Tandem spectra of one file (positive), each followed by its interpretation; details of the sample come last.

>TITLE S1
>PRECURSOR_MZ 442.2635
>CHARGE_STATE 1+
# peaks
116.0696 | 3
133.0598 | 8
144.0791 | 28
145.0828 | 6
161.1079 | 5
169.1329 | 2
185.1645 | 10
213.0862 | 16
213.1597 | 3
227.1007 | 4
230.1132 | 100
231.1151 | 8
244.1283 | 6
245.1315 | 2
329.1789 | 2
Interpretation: C20H36N5O6+; most likely C20H35N5O6 as [M+H]+. No structure assigned. It comes off at 1.7 min.
Chance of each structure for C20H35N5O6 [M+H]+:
CCC(C)C(N)C(=O)NC(C(=O)N1CCCC1C(=O)NC(CC(N)=O)C(=O)O)C(C)C (in silico): 10%
CC(C)CC(N)C(=O)NC(C(=O)N1CCCC1C(=O)NC(CC(N)=O)C(=O)O)C(C)C (in silico): 7%
none of these: 83%
Peaks:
m/z 244.1283 C10H18N3O4+ loss of C10H18N2O2
m/z 213.0862 C9H13N2O4+
m/z 185.1645 C10H21N2O+
m/z 144.0791 C10H10N+
m/z 133.0598 C4H9N2O3+

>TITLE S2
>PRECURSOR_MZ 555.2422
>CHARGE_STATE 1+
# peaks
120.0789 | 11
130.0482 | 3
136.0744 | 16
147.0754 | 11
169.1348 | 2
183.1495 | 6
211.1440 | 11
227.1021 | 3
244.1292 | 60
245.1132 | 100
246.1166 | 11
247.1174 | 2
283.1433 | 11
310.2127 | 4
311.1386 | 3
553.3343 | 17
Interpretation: C28H35N4O8+; most likely C28H34N4O8 as [M+H]+. No structure assigned. Class: Polypeptides. It comes off at 4.0 min.
Chance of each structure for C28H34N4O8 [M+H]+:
NC(Cc1ccccc1)C(=O)NC(Cc1ccc(O)cc1)C(=O)N1CCCC1C(=O)NC(CCC(=O)O)C(=O)O (in silico): 21%
none of these: 79%
Peaks:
m/z 183.1495 C10H19N2O+
m/z 147.0754 C5H11N2O3+
m/z 136.0744 C8H10NO+
m/z 120.0789 C8H10N+

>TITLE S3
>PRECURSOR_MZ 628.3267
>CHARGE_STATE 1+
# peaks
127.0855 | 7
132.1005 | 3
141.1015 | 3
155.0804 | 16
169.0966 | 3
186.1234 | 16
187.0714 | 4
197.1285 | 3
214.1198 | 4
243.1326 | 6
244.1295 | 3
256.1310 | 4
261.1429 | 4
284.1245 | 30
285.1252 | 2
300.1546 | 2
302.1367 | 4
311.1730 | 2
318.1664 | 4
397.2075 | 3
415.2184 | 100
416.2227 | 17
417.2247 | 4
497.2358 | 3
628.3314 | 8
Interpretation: C27H46N7O10+; most likely C27H45N7O10 as [M+H]+. No structure assigned. It comes off at 4.2 min.
Chance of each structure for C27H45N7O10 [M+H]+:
CCC(C)C(NC(=O)C(CCC(=O)O)NC(=O)CNC(=O)C1CCCN1C(=O)C(NC(=O)C(N)CC(N)=O)C(C)C)C(=O)O (in silico): 8%
CC(C)CC(NC(=O)C(CCC(=O)O)NC(=O)CNC(=O)C1CCCN1C(=O)C(NC(=O)C(N)CC(N)=O)C(C)C)C(=O)O (in silico): 3%
none of these: 89%
Peaks:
m/z 628.3314 C27H46N7O10+ precursor
m/z 214.1198 C14H16NO+
m/z 155.0804 C7H11N2O2+
m/z 127.0855 C6H11N2O+

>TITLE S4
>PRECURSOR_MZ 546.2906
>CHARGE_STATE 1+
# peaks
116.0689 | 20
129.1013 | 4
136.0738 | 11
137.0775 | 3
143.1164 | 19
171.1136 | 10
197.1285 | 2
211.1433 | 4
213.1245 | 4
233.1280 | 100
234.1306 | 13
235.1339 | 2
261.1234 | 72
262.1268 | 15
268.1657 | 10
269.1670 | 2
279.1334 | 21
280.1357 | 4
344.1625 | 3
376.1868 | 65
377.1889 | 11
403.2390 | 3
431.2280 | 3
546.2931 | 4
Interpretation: C27H40N5O7+; most likely C27H39N5O7 as [M+H]+. No structure assigned. Class: Polypeptides. It comes off at 4.2 min.
Chance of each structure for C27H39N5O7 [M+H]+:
CC(N)C(=O)NC(C(=O)N1CCCC1C(=O)NC(Cc1ccc(O)cc1)C(=O)N1CCCC1C(=O)O)C(C)C: 9%
CCC(C)C(NC(=O)CN)C(=O)N1CCCC1C(=O)NC(Cc1ccc(O)cc1)C(=O)N1CCCC1C(=O)O (in silico): 3%
none of these: 88%
Peaks:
m/z 546.2931 C27H40N5O7+ precursor
m/z 171.1136 C13H15+
m/z 143.1164 C7H15N2O+
m/z 136.0738 C8H10NO+
m/z 129.1013 C6H13N2O+
m/z 116.0689 C5H10NO2+

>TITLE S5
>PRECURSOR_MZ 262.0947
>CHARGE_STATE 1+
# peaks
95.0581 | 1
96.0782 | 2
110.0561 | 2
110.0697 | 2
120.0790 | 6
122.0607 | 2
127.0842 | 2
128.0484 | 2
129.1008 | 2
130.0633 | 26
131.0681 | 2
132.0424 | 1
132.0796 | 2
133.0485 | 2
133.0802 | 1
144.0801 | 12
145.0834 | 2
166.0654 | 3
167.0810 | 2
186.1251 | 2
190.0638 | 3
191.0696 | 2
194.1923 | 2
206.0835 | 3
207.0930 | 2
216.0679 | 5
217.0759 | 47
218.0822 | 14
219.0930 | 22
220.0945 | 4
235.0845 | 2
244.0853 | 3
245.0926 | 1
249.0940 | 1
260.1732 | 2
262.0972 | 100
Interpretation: C16H12N3O+; most likely C16H11N3O as [M+H]+. No structure assigned. It comes off at 4.3 min.
Chance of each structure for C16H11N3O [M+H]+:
10H-indolo[3,2-b]quinoline-11-carboxamide, NC(=O)c1c2ccccc2nc2c1[nH]c1ccccc12: 10%
none of these: 90%
Peaks:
m/z 262.0972 C16H12N3O+ precursor
m/z 244.0853 C16H10N3+ loss of H2O
m/z 235.0845 C15H11N2O+ loss of HCN
m/z 217.0759 C15H9N2+ loss of CH3NO
m/z 190.0638 C14H8N+ loss of C2H4N2O
m/z 166.0654 C12H8N+ loss of C4H4N2O
m/z 130.0633 C9H8N+ loss of C7H4N2O
m/z 128.0484 C9H6N+ loss of C7H6N2O

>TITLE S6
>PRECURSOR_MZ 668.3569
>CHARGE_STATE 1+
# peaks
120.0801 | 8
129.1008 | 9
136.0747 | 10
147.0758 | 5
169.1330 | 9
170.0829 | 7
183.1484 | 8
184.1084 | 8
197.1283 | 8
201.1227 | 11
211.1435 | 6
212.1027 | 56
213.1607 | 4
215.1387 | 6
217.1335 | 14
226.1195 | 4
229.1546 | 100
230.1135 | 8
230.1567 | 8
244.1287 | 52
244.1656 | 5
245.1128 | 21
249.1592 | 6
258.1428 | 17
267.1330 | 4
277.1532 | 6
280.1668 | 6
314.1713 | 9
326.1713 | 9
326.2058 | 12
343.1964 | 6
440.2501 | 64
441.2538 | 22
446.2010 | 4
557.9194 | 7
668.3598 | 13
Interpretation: C30H50N7O10+; most likely C30H49N7O10 as [M+H]+. No structure assigned. It comes off at 4.9 min.
Peaks:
m/z 668.3598 C30H50N7O10+ precursor
m/z 280.1668 C19H22NO+
m/z 226.1195 C15H16NO+
m/z 217.1335 C13H17N2O+
m/z 213.1607 C16H21+
m/z 211.1435 C11H19N2O2+
m/z 201.1227 C9H17N2O3+
m/z 183.1484 C10H19N2O+
m/z 169.1330 C9H17N2O+
m/z 147.0758 C5H11N2O3+
m/z 136.0747 C8H10NO+
m/z 129.1008 C6H13N2O+
m/z 120.0801 C8H10N+

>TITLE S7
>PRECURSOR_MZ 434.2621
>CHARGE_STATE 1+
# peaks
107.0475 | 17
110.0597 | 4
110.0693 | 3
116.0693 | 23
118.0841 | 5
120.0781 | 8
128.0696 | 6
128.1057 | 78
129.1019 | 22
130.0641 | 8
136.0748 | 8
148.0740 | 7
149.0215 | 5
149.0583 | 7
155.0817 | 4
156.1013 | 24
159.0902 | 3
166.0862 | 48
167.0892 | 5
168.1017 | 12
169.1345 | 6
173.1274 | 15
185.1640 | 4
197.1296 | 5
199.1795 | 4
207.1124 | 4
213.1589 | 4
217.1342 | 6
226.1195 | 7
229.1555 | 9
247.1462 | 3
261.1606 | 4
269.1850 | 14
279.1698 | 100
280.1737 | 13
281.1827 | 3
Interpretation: C23H36N3O5+; most likely C23H35N3O5 as [M+H]+. No structure assigned. Class: Carboxylic acids and derivatives. It comes off at 5.8 min.
Chance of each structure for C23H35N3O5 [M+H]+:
CC(=O)NC(CC(C)C)C(=O)NC(CC(C)C)C(=O)NC(C=O)Cc1ccc(O)cc1 (in silico): 13%
none of these: 87%
Peaks:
m/z 261.1606 C20H21+ loss of C3H15N3O5
m/z 229.1555 C16H21O+
m/z 226.1195 C15H16NO+
m/z 213.1589 C11H21N2O2+
m/z 207.1124 C11H15N2O2+
m/z 197.1296 C15H17+
m/z 173.1274 C8H17N2O2+
m/z 168.1017 C9H14NO2+
m/z 166.0862 C9H12NO2+
m/z 156.1013 C8H14NO2+
m/z 149.0583 C9H9O2+
m/z 149.0215 C8H5O3+
m/z 148.0740 C9H10NO+
m/z 136.0748 C8H10NO+
m/z 130.0641 C9H8N+
m/z 129.1019 C6H13N2O+
m/z 128.1057 C7H14NO+
m/z 128.0696 C6H10NO2+
m/z 120.0781 C8H10N+
m/z 118.0841 C5H12NO2+
m/z 116.0693 C5H10NO2+
m/z 107.0475 C7H7O+

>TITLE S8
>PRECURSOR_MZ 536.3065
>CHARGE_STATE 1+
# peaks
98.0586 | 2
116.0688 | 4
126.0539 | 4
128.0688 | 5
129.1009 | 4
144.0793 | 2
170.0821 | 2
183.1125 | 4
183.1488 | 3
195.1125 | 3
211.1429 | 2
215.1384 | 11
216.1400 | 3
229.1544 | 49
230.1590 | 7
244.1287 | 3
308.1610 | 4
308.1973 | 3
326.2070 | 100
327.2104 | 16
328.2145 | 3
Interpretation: C26H42N5O7+; most likely C26H41N5O7 as [M+H]+. No structure assigned. Class: Polypeptides. It comes off at 5.8 min.
Chance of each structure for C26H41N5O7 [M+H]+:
CCC(C)C(NC(=O)C1CCCN1C(=O)C1CCCN1C(=O)C(NC(=O)C1CCC(=O)N1)C(C)C)C(=O)O (in silico): 10%
CC(C)CC(NC(=O)C1CCCN1C(=O)C1CCCN1C(=O)C(NC(=O)C1CCC(=O)N1)C(C)C)C(=O)O (in silico): 6%
none of these: 84%
Peaks:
m/z 308.1610 C15H22N3O4+
m/z 215.1384 C10H19N2O3+
m/z 183.1125 C9H15N2O2+
m/z 129.1009 C6H13N2O+
m/z 128.0688 C6H10NO2+
m/z 116.0688 C5H10NO2+

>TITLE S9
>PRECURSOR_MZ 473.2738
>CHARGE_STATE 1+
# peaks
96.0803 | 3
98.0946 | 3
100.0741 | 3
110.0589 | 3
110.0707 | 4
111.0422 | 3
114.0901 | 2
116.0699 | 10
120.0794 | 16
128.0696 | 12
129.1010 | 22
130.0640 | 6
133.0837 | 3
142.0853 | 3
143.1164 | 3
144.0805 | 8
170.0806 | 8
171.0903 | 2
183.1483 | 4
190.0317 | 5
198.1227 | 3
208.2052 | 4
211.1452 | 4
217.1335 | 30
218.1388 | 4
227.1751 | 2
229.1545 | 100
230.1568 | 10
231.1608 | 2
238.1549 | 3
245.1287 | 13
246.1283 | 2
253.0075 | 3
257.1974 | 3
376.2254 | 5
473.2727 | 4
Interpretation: C25H37N4O5+; most likely C25H36N4O5 as [M+H]+. No structure assigned. Class: Polypeptides. It comes off at 6.7 min.
Chance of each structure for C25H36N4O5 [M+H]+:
CCC(C)C(NC(=O)C1CCCN1C(=O)C(Cc1ccccc1)NC(=O)C1CCCN1)C(=O)O (in silico): 19%
CC(C)CC(NC(=O)C1CCCN1C(=O)C(Cc1ccccc1)NC(=O)C1CCCN1)C(=O)O (in silico): 3%
none of these: 78%
Peaks:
m/z 473.2727 C25H37N4O5+ precursor
m/z 217.1335 C13H17N2O+
m/z 170.0806 C8H12NO3+
m/z 144.0805 C10H10N+
m/z 130.0640 C9H8N+
m/z 129.1010 C6H13N2O+
m/z 128.0696 C6H10NO2+
m/z 120.0794 C8H10N+
m/z 116.0699 C5H10NO2+

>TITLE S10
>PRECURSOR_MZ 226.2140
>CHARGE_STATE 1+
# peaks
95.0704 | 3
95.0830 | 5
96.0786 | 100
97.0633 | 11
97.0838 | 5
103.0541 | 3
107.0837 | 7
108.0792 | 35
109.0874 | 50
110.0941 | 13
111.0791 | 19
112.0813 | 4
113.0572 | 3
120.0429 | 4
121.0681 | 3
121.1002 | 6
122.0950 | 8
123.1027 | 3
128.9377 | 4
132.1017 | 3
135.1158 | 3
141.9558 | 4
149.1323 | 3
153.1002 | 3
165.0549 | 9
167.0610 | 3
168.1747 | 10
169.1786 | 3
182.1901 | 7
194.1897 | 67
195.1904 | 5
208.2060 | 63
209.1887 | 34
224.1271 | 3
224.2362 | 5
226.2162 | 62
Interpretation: Ion formula probably C14H28NO+. It comes off at 7.0 min.
Peaks:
m/z 226.2162 C14H28NO+ precursor
m/z 209.1887 C14H25O+ loss of NH3
m/z 208.2060 C14H26N+ loss of H2O
m/z 194.1897 C13H24N+ loss of CH4O
m/z 182.1901 C12H24N+ loss of C2H4O
m/z 168.1747 C11H22N+ loss of C3H6O
m/z 122.0950 C8H12N+ loss of C6H16O
m/z 121.1002 C9H13+ loss of C5H15NO
m/z 111.0791 C7H11O+ loss of C7H17N
m/z 110.0941 C7H12N+ loss of C7H16O
m/z 108.0792 C7H10N+ loss of C7H18O
m/z 107.0837 C8H11+ loss of C6H17NO
m/z 97.0633 C6H9O+ loss of C8H19N
m/z 96.0786 C6H10N+ loss of C8H18O
m/z 95.0830 C7H11+ loss of C7H17NO

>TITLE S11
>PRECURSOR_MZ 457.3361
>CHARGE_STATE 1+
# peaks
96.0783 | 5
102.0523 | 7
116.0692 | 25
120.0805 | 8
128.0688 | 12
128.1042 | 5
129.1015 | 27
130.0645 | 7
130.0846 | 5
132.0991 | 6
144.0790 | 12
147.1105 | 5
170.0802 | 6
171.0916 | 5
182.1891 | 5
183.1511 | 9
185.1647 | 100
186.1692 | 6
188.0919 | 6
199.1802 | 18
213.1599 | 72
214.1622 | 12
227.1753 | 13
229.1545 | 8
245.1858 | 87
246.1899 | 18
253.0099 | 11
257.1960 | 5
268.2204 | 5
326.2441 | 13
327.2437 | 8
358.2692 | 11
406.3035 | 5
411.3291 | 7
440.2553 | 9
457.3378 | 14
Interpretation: C23H45N4O5+; most likely C23H44N4O5 as [M+H]+. No structure assigned. It comes off at 7.1 min.
Peaks:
m/z 457.3378 C23H45N4O5+ precursor
m/z 411.3291 C22H43N4O3+ loss of CH2O2
m/z 327.2437 C21H31N2O+ loss of C2H14N2O4
m/z 257.1960 C12H25N4O2+
m/z 199.1802 C11H23N2O+
m/z 185.1647 C10H21N2O+
m/z 182.1891 C12H24N+
m/z 171.0916 C11H11N2+
m/z 170.0802 C8H12NO3+
m/z 147.1105 C6H15N2O2+
m/z 144.0790 C10H10N+
m/z 130.0846 C6H12NO2+
m/z 130.0645 C9H8N+
m/z 129.1015 C6H13N2O+
m/z 128.0688 C6H10NO2+
m/z 120.0805 C8H10N+
m/z 116.0692 C5H10NO2+
m/z 96.0783 C6H10N+

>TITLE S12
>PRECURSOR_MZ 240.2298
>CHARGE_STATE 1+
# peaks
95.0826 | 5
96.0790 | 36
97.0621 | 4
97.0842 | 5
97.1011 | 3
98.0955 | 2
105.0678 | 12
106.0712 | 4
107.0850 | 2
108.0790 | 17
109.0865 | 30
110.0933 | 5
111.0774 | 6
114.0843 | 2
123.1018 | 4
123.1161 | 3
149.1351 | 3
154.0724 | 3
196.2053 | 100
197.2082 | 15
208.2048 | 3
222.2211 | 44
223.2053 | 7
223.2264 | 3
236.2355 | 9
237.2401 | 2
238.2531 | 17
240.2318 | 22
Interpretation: Ion formula probably C15H30NO+. It comes off at 7.2 min.
Peaks:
m/z 240.2318 C15H30NO+ precursor
m/z 223.2053 C15H27O+ loss of NH3
m/z 222.2211 C15H28N+ loss of H2O
m/z 196.2053 C13H26N+ loss of C2H4O
m/z 108.0790 C7H10N+ loss of C8H20O
m/z 105.0678 C8H9+ loss of C7H21NO
m/z 96.0790 C6H10N+ loss of C9H20O

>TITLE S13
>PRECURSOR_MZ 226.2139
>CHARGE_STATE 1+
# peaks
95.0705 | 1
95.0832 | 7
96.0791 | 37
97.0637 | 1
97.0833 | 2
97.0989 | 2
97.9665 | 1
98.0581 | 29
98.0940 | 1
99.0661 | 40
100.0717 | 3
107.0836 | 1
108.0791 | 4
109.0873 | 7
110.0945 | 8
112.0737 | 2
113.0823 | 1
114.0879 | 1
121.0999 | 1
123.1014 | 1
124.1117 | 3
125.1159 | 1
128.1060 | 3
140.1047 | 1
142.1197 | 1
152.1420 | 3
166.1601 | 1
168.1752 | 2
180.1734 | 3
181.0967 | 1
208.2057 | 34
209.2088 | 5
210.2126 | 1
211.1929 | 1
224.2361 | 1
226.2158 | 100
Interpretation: Level 4: C14H28NO+. It comes off at 7.4 min.
Peaks:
m/z 226.2158 C14H28NO+ precursor
m/z 208.2057 C14H26N+ loss of H2O
m/z 180.1734 C12H22N+ loss of C2H6O
m/z 152.1420 C10H18N+ loss of C4H10O
m/z 128.1060 C7H14NO+ loss of C7H14
m/z 124.1117 C8H14N+ loss of C6H14O
m/z 112.0737 C6H10NO+ loss of C8H18
m/z 110.0945 C7H12N+ loss of C7H16O
m/z 108.0791 C7H10N+ loss of C7H18O
m/z 98.0581 C5H8NO+ loss of C9H20
m/z 96.0791 C6H10N+ loss of C8H18O
m/z 95.0832 C7H11+ loss of C7H17NO

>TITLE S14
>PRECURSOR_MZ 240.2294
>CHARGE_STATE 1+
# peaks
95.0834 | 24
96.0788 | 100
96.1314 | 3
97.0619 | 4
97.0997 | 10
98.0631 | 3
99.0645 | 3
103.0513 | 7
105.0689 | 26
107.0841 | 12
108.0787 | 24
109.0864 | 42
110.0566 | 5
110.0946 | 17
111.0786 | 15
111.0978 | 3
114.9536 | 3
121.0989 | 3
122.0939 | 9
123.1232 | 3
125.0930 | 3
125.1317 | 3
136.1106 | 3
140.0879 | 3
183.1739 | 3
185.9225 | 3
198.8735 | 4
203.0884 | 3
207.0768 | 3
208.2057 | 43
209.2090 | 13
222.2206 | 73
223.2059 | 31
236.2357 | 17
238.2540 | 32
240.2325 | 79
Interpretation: Ion formula probably C15H30NO+. It comes off at 7.6 min.
Peaks:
m/z 240.2325 C15H30NO+ precursor
m/z 223.2059 C15H27O+ loss of NH3
m/z 222.2206 C15H28N+ loss of H2O
m/z 208.2057 C14H26N+ loss of CH4O
m/z 122.0939 C8H12N+ loss of C7H18O
m/z 111.0786 C7H11O+ loss of C8H19N
m/z 110.0946 C7H12N+ loss of C8H18O
m/z 108.0787 C7H10N+ loss of C8H20O
m/z 107.0841 C8H11+ loss of C7H19NO
m/z 105.0689 C8H9+ loss of C7H21NO
m/z 97.0997 C7H13+ loss of C8H17NO
m/z 96.0788 C6H10N+ loss of C9H20O
m/z 95.0834 C7H11+ loss of C8H19NO

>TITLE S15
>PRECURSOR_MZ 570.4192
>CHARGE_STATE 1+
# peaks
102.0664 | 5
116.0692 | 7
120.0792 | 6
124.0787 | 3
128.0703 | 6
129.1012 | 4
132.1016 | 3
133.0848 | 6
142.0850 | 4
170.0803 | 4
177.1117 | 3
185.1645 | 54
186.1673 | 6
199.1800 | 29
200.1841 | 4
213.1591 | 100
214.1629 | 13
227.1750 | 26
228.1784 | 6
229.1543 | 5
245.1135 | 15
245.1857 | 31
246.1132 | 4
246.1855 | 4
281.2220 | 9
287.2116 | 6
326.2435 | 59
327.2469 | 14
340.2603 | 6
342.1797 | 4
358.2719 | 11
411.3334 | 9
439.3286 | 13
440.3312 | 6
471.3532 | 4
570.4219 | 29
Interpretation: C29H56N5O6+; most likely C29H55N5O6 as [M+H]+. No structure assigned. Class: Carboxylic acids and derivatives. It comes off at 7.7 min.
Peaks:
m/z 570.4219 C29H56N5O6+ precursor
m/z 326.2435 C17H32N3O3+
m/z 287.2116 C18H27N2O+
m/z 213.1591 C11H21N2O2+
m/z 199.1800 C11H23N2O+
m/z 185.1645 C10H21N2O+
m/z 170.0803 C8H12NO3+
m/z 129.1012 C6H13N2O+
m/z 128.0703 C6H10NO2+
m/z 120.0792 C8H10N+
m/z 116.0692 C5H10NO2+

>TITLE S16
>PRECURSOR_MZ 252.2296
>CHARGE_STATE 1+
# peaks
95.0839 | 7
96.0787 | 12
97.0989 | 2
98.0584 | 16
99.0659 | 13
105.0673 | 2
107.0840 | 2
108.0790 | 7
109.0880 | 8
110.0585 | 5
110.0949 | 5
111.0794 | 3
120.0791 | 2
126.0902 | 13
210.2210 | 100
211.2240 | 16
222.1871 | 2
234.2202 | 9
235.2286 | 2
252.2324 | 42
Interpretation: Ion formula probably C16H30NO+. It comes off at 8.1 min.
Peaks:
m/z 252.2324 C16H30NO+ precursor
m/z 234.2202 C16H28N+ loss of H2O
m/z 210.2210 C14H28N+ loss of C2H2O
m/z 126.0902 C7H12NO+ loss of C9H18
m/z 110.0949 C7H12N+ loss of C9H18O
m/z 110.0585 C6H8NO+ loss of C10H22
m/z 108.0790 C7H10N+ loss of C9H20O
m/z 98.0584 C5H8NO+ loss of C11H22
m/z 96.0787 C6H10N+ loss of C10H20O
m/z 95.0839 C7H11+ loss of C9H19NO

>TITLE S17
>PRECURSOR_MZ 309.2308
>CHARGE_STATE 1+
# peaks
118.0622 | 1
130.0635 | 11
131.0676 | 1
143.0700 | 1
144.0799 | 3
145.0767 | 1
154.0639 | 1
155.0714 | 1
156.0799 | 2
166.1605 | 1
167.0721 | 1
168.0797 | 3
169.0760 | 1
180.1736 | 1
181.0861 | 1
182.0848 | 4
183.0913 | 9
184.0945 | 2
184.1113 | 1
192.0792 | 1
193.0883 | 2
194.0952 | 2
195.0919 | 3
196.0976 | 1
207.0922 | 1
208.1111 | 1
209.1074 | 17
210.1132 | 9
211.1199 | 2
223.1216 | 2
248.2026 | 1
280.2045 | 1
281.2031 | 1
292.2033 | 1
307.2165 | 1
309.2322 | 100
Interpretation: C21H29N2+; most likely C21H28N2 as [M+H]+. No structure assigned. It comes off at 8.6 min.
Peaks:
m/z 309.2322 C21H29N2+ precursor
m/z 280.2045 C20H26N+ loss of CH3N
m/z 223.1216 C15H15N2+ loss of C6H14
m/z 211.1199 C14H15N2+ loss of C7H14
m/z 209.1074 C14H13N2+ loss of C7H16
m/z 208.1111 C15H14N+ loss of C6H15N
m/z 195.0919 C13H11N2+ loss of C8H18
m/z 194.0952 C14H12N+ loss of C7H17N
m/z 184.1113 C13H14N+ loss of C8H15N
m/z 183.0913 C12H11N2+ loss of C9H18
m/z 169.0760 C11H9N2+ loss of C10H20
m/z 168.0797 C12H10N+ loss of C9H19N
m/z 156.0799 C11H10N+ loss of C10H19N
m/z 154.0639 C11H8N+ loss of C10H21N
m/z 144.0799 C10H10N+ loss of C11H19N
m/z 130.0635 C9H8N+ loss of C12H21N

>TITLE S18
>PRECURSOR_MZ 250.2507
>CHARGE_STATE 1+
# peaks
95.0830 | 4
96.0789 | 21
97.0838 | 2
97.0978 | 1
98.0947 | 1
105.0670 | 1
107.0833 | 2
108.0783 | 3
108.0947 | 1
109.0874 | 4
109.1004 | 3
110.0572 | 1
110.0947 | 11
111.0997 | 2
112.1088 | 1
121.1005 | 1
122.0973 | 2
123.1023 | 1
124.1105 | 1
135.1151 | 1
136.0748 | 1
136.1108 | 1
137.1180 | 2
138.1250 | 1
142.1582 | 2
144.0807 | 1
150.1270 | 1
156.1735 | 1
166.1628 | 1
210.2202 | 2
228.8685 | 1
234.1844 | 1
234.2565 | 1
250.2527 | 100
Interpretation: Composition C17H32N+; not identified further. It comes off at 9.1 min.
Peaks:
m/z 250.2527 C17H32N+ precursor
m/z 210.2202 C14H28N+ loss of C3H4
m/z 142.1582 C9H20N+ loss of C8H12
m/z 138.1250 C9H16N+ loss of C8H16
m/z 136.1108 C9H14N+ loss of C8H18
m/z 135.1151 C10H15+ loss of C7H17N
m/z 121.1005 C9H13+ loss of C8H19N
m/z 110.0947 C7H12N+ loss of C10H20
m/z 109.1004 C8H13+ loss of C9H19N
m/z 108.0783 C7H10N+ loss of C10H22
m/z 107.0833 C8H11+ loss of C9H21N
m/z 96.0789 C6H10N+ loss of C11H22
m/z 95.0830 C7H11+ loss of C10H21N

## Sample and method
Organism or sample type: Xenorhabdus
Mass spectrometer: impact
Preparation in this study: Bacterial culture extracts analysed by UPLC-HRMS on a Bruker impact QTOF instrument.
Title: Xenorhabdus Photorhabdus GoetheUni
MassIVE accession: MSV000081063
